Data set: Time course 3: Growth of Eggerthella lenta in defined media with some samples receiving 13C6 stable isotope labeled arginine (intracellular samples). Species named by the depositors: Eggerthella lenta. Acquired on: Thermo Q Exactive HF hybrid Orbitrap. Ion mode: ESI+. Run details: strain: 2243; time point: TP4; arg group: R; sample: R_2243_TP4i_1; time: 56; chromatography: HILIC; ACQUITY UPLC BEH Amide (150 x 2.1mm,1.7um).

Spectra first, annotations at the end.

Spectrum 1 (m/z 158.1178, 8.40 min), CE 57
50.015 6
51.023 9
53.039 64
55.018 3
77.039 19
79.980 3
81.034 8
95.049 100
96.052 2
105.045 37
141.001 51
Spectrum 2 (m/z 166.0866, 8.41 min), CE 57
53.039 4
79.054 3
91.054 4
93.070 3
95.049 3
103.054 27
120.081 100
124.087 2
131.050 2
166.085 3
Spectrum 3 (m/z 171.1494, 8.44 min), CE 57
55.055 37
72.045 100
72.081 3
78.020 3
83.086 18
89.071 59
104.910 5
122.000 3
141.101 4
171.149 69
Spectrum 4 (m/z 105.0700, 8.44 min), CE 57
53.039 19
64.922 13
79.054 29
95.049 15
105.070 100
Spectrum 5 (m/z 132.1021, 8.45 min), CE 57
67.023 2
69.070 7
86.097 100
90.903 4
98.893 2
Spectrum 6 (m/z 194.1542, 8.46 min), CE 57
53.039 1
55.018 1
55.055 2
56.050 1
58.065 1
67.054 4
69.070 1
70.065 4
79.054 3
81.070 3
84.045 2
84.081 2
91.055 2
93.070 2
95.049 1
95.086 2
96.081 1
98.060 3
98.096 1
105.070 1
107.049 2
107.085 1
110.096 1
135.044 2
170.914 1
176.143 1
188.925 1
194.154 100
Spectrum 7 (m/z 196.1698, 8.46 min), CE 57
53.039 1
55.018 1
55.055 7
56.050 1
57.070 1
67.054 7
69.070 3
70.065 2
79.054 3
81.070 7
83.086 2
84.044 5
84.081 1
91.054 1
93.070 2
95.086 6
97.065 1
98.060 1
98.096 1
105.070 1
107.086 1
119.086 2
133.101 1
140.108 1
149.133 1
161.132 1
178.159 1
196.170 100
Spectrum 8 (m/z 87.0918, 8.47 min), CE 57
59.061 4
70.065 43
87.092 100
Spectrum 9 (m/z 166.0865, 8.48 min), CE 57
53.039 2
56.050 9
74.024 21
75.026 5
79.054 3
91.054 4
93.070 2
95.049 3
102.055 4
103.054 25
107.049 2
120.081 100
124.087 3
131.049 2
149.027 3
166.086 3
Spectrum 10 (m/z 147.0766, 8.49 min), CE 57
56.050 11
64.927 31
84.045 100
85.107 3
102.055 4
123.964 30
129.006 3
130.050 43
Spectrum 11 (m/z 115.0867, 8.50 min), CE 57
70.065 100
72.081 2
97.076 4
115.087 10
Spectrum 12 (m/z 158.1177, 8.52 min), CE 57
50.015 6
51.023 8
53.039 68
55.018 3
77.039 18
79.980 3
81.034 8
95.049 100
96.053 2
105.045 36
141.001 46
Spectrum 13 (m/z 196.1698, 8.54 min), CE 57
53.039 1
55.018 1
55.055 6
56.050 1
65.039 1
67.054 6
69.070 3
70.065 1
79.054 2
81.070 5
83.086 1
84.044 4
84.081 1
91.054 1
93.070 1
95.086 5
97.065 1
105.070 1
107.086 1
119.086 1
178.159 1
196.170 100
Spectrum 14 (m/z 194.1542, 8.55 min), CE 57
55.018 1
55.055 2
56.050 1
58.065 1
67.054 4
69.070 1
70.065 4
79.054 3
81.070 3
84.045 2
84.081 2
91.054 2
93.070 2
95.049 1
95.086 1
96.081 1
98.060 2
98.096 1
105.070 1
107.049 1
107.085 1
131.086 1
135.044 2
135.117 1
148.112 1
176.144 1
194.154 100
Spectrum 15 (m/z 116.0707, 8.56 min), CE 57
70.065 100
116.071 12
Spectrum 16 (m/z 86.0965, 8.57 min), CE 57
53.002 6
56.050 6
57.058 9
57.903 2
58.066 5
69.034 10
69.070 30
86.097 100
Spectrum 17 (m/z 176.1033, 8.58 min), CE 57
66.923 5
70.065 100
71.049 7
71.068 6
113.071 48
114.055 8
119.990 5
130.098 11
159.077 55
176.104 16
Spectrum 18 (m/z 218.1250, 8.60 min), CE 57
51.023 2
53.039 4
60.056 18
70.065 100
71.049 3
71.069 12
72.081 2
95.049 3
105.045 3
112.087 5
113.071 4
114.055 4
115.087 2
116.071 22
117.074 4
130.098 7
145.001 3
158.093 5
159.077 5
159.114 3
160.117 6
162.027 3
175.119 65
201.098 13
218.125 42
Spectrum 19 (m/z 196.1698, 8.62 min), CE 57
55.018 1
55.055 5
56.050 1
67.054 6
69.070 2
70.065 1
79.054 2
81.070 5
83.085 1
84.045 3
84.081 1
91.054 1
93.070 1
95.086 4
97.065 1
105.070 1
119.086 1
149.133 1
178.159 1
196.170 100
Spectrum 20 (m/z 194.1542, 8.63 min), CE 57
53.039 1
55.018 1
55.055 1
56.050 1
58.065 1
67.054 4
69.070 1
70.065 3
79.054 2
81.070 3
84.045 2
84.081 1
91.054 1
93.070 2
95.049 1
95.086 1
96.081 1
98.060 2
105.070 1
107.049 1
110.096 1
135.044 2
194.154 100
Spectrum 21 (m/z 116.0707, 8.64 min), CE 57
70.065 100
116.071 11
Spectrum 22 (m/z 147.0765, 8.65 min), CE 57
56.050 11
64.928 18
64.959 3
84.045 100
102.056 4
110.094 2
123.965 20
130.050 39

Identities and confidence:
1 (158.1178): Ion formula C8H16NO2+; adduct and structure open.
2 (166.0866): [M+H]+ of Phenylalanine (C9H11NO2); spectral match. NC(Cc1ccccc1)C(=O)O
3 (171.1494): Likely formula C9H18N2O ([M+H]+, ion C9H19N2O+).
Chance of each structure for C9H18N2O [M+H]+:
- 3-Cyclohexyl-1,1-dimethylurea, CN(C)C(=O)NC1CCCCC1 (27%)
- none of these (73%)
4 (105.0700): Ion formula C8H9+; adduct and structure open.
5 (132.1021): Ion formula C6H14NO2+; adduct and structure open. Class: Carboxylic acids and derivatives. Possibly formed in the source.
6 (194.1542): Likely formula C12H19NO ([M+H]+, ion C12H20NO+).
Chance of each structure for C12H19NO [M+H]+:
- 1-azatricyclo[7.3.1.05,13]tridecan-2-one, O=C1CCC2CCCC3CCCN1C32 (15%)
- 4-methyl-9-azatricyclo[7.3.0.03,5]dodecan-8-one, CC1C2CCC(=O)N3CCCC3CC12 (6%)
- C=CCC1CCCC(=O)N2CCCC12 (5%)
- none of these (74%)
7 (196.1698): Likely formula C12H21NO ([M+H]+, ion C12H22NO+).
Chance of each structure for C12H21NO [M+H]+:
- 5-[(E)-oct-1-enyl]pyrrolidin-2-one, CCCCCCC=CC1CCC(=O)N1 (16%)
- none of these (84%)
8 (87.0918): Ion formula C4H11N2+; adduct and structure open.
9 (166.0865): Tentative: Phenylalanine (C9H11NO2, [M+H]+), c1ccccc1CC(N)C(=O)O, or a close isomer.
10 (147.0766): Best structure, with high confidence: Glutamine, NC(=O)CCC(N)C(=O)O (C5H10N2O3, [M+H]+).
Chance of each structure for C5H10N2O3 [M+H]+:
- Glutamine, NC(=O)CCC(N)C(=O)O (90%)
- none of these (10%)
11 (115.0867): Ion formula C5H11N2O+; adduct and structure open.
Chance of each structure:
- 3-aminopiperidin-2-one, NC1CCCNC1=O as [M+H]+ (34%)
- Ornithine, NCCCC(N)C(=O)O as [M+H-H2O]+ (28%)
- prolinamide, NC(=O)C1CCCN1 as [M+H]+ (7%)
- none of these (31%)
12 (158.1177): Ion formula C8H16NO2+; adduct and structure open.
13 (196.1698): Likely formula C12H21NO ([M+H]+, ion C12H22NO+).
Chance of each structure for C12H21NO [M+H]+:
- 5-[(E)-oct-1-enyl]pyrrolidin-2-one, CCCCCCC=CC1CCC(=O)N1 (16%)
- none of these (84%)
14 (194.1542): Likely formula C12H19NO ([M+H]+, ion C12H20NO+).
Chance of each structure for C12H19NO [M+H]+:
- 1-azatricyclo[7.3.1.05,13]tridecan-2-one, O=C1CCC2CCCC3CCCN1C32 (15%)
- 4-methyl-9-azatricyclo[7.3.0.03,5]dodecan-8-one, CC1C2CCC(=O)N3CCCC3CC12 (6%)
- C=CCC1CCCC(=O)N2CCCC12 (5%)
- none of these (74%)
15 (116.0707): Ion formula C5H10NO2+; adduct and structure open. Possibly formed in the source.
16 (86.0965): Ion formula C5H12N+; adduct and structure open. Possibly formed in the source.
17 (176.1033): Best structure, with high confidence: Citrulline, NC(=O)NCCCC(N)C(=O)O (C6H13N3O3, [M+H]+). Class: Carboxylic acids and derivatives.
Chance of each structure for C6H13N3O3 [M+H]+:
- Citrulline, NC(=O)NCCCC(N)C(=O)O (93%)
- none of these (7%)
18 (218.1250): Likely formula C7H15N5O3 ([M+H]+, ion C7H16N5O3+). Class: Carboxylic acids and derivatives.
Chance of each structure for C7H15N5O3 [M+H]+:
- NC(=O)NC(CCCN=C(N)N)C(=O)O (49%)
- none of these (51%)
19 (196.1698): Likely formula C12H21NO ([M+H]+, ion C12H22NO+).
Chance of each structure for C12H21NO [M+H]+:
- 5-[(E)-oct-1-enyl]pyrrolidin-2-one, CCCCCCC=CC1CCC(=O)N1 (16%)
- none of these (84%)
20 (194.1542): Likely formula C12H19NO ([M+H]+, ion C12H20NO+).
Chance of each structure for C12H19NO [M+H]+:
- 1-azatricyclo[7.3.1.05,13]tridecan-2-one, O=C1CCC2CCCC3CCCN1C32 (15%)
- 4-methyl-9-azatricyclo[7.3.0.03,5]dodecan-8-one, CC1C2CCC(=O)N3CCCC3CC12 (6%)
- C=CCC1CCCC(=O)N2CCCC12 (5%)
- none of these (74%)
21 (116.0707): Ion formula C5H10NO2+; adduct and structure open. Possibly formed in the source.
22 (147.0765): Best structure, with high confidence: Glutamine, NC(=O)CCC(N)C(=O)O (C5H10N2O3, [M+H]+).
Chance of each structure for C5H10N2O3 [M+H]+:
- Glutamine, NC(=O)CCC(N)C(=O)O (91%)
- none of these (9%)
